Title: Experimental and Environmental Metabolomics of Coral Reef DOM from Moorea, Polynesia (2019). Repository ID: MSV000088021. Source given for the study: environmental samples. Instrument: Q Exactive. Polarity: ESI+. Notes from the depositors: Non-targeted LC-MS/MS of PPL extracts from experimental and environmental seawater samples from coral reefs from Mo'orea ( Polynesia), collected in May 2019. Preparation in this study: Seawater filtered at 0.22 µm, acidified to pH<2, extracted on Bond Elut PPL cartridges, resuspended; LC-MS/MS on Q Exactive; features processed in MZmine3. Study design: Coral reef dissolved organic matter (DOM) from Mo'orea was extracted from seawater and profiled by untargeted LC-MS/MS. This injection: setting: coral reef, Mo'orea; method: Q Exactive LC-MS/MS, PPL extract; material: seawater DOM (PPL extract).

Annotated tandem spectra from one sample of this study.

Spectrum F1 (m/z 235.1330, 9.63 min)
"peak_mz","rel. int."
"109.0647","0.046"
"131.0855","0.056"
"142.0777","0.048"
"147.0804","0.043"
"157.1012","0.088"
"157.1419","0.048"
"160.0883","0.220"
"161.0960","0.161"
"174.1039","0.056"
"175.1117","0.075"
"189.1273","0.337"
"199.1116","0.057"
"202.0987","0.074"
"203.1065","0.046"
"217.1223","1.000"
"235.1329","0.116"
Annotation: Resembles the [M+H-H2O]+ spectrum of a known compound (C=C(C)C1(O)CC2(C)C(=CC1=O)CCC(O)C2C, m/z 233.1536); the precursor differs by +O -CH2. That gives C14H19O3+. The link is tentative.
Peaks:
  235.1329: C14H19O3+ precursor
  217.1223: C14H17O2+ (loss of H2O)
  199.1116: C14H15O+ (loss of 2 H2O)
  189.1273: C13H17O+ (loss of CH2O2)
  175.1117: C12H15O+ (loss of C2H4O2)
  161.0960: C11H13O+ (loss of C3H6O2)
  160.0883: C11H12O+•
  157.1012: C12H13+ (loss of C2H6O3)
  147.0804: C10H11O+ (loss of C4H8O2)
  131.0855: C10H11+
  109.0647: C7H9O+

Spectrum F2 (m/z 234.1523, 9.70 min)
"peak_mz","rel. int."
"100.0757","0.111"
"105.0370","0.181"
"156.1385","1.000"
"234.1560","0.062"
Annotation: Best ion formula, uncertain: C11H24NO2S+. Confidence 0.57.
Peaks:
  156.1385: C9H18NO+ (loss of C2H6OS)
  105.0370: C4H9OS+
  100.0757: C5H10NO+

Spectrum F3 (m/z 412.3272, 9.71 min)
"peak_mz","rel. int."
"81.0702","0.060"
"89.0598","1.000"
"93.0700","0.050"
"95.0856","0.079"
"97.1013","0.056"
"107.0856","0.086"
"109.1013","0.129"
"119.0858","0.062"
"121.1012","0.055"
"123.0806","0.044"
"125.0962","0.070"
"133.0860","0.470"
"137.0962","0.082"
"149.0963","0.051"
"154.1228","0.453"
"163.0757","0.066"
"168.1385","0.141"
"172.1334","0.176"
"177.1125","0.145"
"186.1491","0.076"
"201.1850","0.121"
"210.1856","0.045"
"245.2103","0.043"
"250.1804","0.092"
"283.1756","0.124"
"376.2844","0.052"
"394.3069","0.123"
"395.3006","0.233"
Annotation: The ion is C20H46NO7+. Likely class: Organooxygen compounds. Confidence 1.00.
Peaks:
  395.3006: C20H43O7+ (loss of NH3)
  283.1756: C12H27O7+
  210.1856: C13H24NO+
  201.1850: C12H25O2+
  186.1491: C10H20NO2+
  177.1125: C8H17O4+
  172.1334: C9H18NO2+
  168.1385: C10H18NO+
  163.0757: C10H11O2+
  154.1228: C9H16NO+
  149.0963: C10H13O+
  137.0962: C9H13O+
  133.0860: C6H13O3+
  125.0962: C8H13O+
  123.0806: C8H11O+
  121.1012: C9H13+
  119.0858: C9H11+
  109.1013: C8H13+
  107.0856: C8H11+
  97.1013: C7H13+
  95.0856: C7H11+
  93.0700: C7H9+
  89.0598: C4H9O2+
  81.0702: C6H9+

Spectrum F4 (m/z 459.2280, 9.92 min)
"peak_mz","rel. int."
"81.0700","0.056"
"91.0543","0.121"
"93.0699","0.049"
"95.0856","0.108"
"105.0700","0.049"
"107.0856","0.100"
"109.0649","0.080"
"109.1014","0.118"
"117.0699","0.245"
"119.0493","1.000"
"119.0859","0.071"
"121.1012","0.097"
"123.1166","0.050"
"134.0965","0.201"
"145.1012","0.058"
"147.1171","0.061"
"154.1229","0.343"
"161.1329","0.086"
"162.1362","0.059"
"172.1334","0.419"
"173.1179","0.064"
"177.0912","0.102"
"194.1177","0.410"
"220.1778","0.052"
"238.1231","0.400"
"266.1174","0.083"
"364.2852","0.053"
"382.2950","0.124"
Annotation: C28H31N2O4+; most likely C28H30N2O4 as [M+H]+. No structure assigned. Likely class: Carboxylic acids and derivatives. Confidence 1.00.
Peaks:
  266.1174: C17H16NO2+
  238.1231: C16H16NO+
  194.1177: C11H16NO2+
  177.0912: C11H13O2+
  173.1179: C9H17O3+
  172.1334: C9H18NO2+
  161.1329: C12H17+
  154.1229: C9H16NO+
  147.1171: C11H15+
  145.1012: C11H13+
  134.0965: C9H12N+
  123.1166: C9H15+
  121.1012: C9H13+
  119.0859: C9H11+
  119.0493: C8H7O+
  117.0699: C9H9+
  109.1014: C8H13+
  109.0649: C7H9O+
  107.0856: C8H11+
  105.0700: C8H9+
  95.0856: C7H11+
  93.0699: C7H9+
  91.0543: C7H7+
  81.0700: C6H9+

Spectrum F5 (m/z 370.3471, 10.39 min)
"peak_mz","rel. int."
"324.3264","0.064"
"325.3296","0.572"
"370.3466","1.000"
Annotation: Unassigned.

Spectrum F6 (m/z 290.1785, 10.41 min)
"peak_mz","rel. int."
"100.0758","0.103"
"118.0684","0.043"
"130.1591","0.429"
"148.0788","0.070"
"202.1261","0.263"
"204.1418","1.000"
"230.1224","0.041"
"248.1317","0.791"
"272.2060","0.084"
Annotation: C14H28NO3S+; most likely C14H27NO3S as [M+H]+. No structure assigned. Confidence 0.97.
Peaks:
  248.1317: C11H22NO3S+ (loss of C3H6)
  204.1418: C10H22NOS+ (loss of C4H6O2)
  202.1261: C10H20NOS+ (loss of C4H8O2)
  148.0788: C6H14NOS+
  130.1591: C8H20N+
  118.0684: C5H12NS+
  100.0758: C5H10NO+

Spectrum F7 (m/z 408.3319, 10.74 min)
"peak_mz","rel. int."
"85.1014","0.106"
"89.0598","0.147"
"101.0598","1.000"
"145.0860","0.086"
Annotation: The ion is C21H46NO6+. Confidence 0.99.
Peaks:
  145.0860: C7H13O3+
  101.0598: C5H9O2+
  85.1014: C6H13+

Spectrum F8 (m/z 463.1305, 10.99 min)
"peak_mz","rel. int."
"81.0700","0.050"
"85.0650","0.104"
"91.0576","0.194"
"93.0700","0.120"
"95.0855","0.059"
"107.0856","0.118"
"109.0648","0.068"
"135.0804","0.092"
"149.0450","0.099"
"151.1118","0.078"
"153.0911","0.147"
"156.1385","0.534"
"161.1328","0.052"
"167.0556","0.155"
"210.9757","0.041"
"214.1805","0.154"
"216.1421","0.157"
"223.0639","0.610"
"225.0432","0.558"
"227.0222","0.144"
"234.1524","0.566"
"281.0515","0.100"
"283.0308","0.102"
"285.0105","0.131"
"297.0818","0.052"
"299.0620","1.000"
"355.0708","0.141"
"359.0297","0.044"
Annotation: The ion is C23H22F3N2O3S+. Confidence 0.97.
Peaks:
  359.0297: C17H9F2N2O3S+
  355.0708: C19H13F2N2OS+
  299.0620: C16H9F2N2O2+
  297.0818: C20H10FN2+
  281.0515: C16H7F2N2O+
  234.1524: C14H19FN2+•
  156.1385: C9H18NO+
  153.0911: C9H13O2+
  151.1118: C10H15O+
  135.0804: C9H11O+
  109.0648: C7H9O+
  107.0856: C8H11+
  95.0855: C7H11+
  93.0700: C7H9+
  91.0576: C4H11S+
  85.0650: C5H9O+
  81.0700: C6H9+

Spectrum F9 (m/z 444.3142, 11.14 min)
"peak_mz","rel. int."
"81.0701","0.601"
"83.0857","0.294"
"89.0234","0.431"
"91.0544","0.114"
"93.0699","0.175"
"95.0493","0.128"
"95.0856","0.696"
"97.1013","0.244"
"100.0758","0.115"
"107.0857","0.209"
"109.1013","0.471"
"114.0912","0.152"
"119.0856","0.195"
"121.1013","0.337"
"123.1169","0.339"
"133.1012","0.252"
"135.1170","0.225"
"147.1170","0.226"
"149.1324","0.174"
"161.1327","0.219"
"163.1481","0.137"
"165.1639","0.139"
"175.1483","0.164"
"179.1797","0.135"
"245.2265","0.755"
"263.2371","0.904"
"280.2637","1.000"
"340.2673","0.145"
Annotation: Formula C24H45NO4S ([M+H]+), rings plus double bonds: 3. No structure assigned.
Peaks:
  340.2673: C20H38NOS+
  280.2637: C18H34NO+
  263.2371: C18H31O+
  245.2265: C18H29+
  179.1797: C13H23+
  175.1483: C13H19+
  165.1639: C12H21+
  163.1481: C12H19+
  161.1327: C12H17+
  149.1324: C11H17+
  147.1170: C11H15+
  135.1170: C10H15+
  133.1012: C10H13+
  123.1169: C9H15+
  121.1013: C9H13+
  119.0856: C9H11+
  114.0912: C6H12NO+
  109.1013: C8H13+
  107.0857: C8H11+
  100.0758: C5H10NO+
  97.1013: C7H13+
  95.0856: C7H11+
  95.0493: C6H7O+
  93.0699: C7H9+
  91.0544: C7H7+
  89.0234: C3H5O3+
  83.0857: C6H11+
  81.0701: C6H9+
